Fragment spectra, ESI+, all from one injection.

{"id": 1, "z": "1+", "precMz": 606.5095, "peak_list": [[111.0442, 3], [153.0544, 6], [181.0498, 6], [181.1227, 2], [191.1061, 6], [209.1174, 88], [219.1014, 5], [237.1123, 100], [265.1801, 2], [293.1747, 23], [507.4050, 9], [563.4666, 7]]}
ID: Ion formula probably C37H68NO5+. Estimated probability 0.75. Retention 732 s.
Peak assignments: 153.0544 C8H9O3+; 181.0498 C9H9O4+; 191.1061 C12H15O2+; 209.1174 C12H17O3+; 219.1014 C13H15O3+; 237.1123 C13H17O4+; 293.1747 C17H25O4+; 507.4050 C31H55O5+; 563.4666 C35H63O5+

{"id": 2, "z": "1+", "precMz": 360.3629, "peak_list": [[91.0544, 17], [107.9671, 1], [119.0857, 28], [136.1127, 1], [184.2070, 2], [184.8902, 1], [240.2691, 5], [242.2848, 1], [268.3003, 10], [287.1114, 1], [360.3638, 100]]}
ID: Composition C25H46N+; not identified further. Class: Benzene and substituted derivatives. Estimated probability 1.00. Retention 780 s.
Peak assignments: 91.0544 C7H7+; 119.0857 C9H11+; 184.2070 C12H26N+; 240.2691 C16H34N+; 268.3003 C18H38N+; 360.3638 C25H46N+ precursor

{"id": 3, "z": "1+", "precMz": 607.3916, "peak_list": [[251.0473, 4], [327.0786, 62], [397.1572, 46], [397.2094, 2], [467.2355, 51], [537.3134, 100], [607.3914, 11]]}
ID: Likely formula C38H55O4P ([M+H]+, ion C38H56O4P+). Class: Organic phosphoric acids and derivatives. Estimated probability 0.95. Retention 769 s.
Candidates for C38H55O4P [M+H]+, with the chance of each: CCC(C)(C)c1ccc(OP(=O)(Oc2ccccc2)Oc2ccc(C(C)(C)CC)cc2C(C)(C)CC)c(C(C)(C)CC)c1 (in silico) 0.11; CCC(C)(C)c1ccc(OP(=O)(Oc2ccc(C(C)(C)CC)cc2)Oc2ccc(C(C)(C)CC)cc2C(C)(C)CC)cc1 (in silico) 0.05; not listed 0.84
Peak assignments: 327.0786 C18H16O4P+; 397.1572 C23H26O4P+; 467.2355 C28H36O4P+; 537.3134 C33H46O4P+; 607.3914 C38H56O4P+ precursor

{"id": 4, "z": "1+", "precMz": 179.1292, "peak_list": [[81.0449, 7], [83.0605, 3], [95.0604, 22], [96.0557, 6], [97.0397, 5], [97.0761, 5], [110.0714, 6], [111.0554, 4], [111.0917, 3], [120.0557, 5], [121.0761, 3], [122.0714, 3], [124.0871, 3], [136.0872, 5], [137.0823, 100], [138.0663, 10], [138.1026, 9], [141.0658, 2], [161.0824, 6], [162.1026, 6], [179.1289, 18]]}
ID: Composition C9H15N4+; not identified further. Estimated probability 0.99. Retention 742 s.
Peak assignments: 81.0449 C4H5N2+; 95.0604 C5H7N2+; 96.0557 C4H6N3+; 97.0761 C5H9N2+; 110.0714 C5H8N3+; 120.0557 C6H6N3+; 136.0872 C7H10N3+; 137.0823 C6H9N4+; 138.1026 C7H12N3+; 162.1026 C9H12N3+; 179.1289 C9H15N4+ precursor

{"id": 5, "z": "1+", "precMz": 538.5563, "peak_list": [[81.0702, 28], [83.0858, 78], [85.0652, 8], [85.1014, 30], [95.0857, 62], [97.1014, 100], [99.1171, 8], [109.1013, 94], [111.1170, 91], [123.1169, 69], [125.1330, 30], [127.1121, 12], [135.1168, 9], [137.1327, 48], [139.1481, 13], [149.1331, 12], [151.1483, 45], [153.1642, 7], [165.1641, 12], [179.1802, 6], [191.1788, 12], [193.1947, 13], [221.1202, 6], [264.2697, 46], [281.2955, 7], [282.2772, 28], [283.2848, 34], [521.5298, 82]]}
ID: Composition C35H72NO2+; not identified further. Estimated probability 0.94. Retention 771 s.
Peak assignments: 81.0702 C6H9+; 83.0858 C6H11+; 85.0652 C5H9O+; 85.1014 C6H13+; 95.0857 C7H11+; 97.1014 C7H13+; 99.1171 C7H15+; 109.1013 C8H13+; 111.1170 C8H15+; 123.1169 C9H15+; 125.1330 C9H17+; 127.1121 C8H15O+; 135.1168 C10H15+; 137.1327 C10H17+; 139.1481 C10H19+; 149.1331 C11H17+; 151.1483 C11H19+; 153.1642 C11H21+; 165.1641 C12H21+; 179.1802 C13H23+; 191.1788 C14H23+; 193.1947 C14H25+; 264.2697 C18H34N+; 521.5298 C35H69O2+

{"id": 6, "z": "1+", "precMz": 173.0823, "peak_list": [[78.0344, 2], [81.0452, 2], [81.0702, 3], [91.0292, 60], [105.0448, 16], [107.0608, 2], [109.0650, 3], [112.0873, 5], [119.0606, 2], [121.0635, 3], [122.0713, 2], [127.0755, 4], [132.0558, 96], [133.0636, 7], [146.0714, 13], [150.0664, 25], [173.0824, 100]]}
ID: Composition C9H9N4+; not identified further. Estimated probability 0.96. Retention 765 s.
Peak assignments: 91.0292 C5H3N2+; 105.0448 C6H5N2+; 132.0558 C7H6N3+; 146.0714 C8H8N3+; 173.0824 C9H9N4+ precursor

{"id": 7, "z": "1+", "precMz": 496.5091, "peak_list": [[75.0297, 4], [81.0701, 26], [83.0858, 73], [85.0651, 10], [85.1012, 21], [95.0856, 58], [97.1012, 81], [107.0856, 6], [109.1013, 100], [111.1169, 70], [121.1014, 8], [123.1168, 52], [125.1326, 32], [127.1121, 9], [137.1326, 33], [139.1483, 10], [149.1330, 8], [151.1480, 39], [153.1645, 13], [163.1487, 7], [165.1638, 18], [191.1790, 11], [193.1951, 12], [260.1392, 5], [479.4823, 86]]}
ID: Composition C32H66NO2+; not identified further. Estimated probability 0.99. Retention 732 s.
Peak assignments: 81.0701 C6H9+; 83.0858 C6H11+; 85.0651 C5H9O+; 85.1012 C6H13+; 95.0856 C7H11+; 97.1012 C7H13+; 107.0856 C8H11+; 109.1013 C8H13+; 111.1169 C8H15+; 121.1014 C9H13+; 123.1168 C9H15+; 125.1326 C9H17+; 127.1121 C8H15O+; 137.1326 C10H17+; 139.1483 C10H19+; 149.1330 C11H17+; 151.1480 C11H19+; 153.1645 C11H21+; 163.1487 C12H19+; 165.1638 C12H21+; 191.1790 C14H23+; 193.1951 C14H25+; 479.4823 C32H63O2+

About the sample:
Acquired on: Q Exactive
This injection: run type: blank
Study: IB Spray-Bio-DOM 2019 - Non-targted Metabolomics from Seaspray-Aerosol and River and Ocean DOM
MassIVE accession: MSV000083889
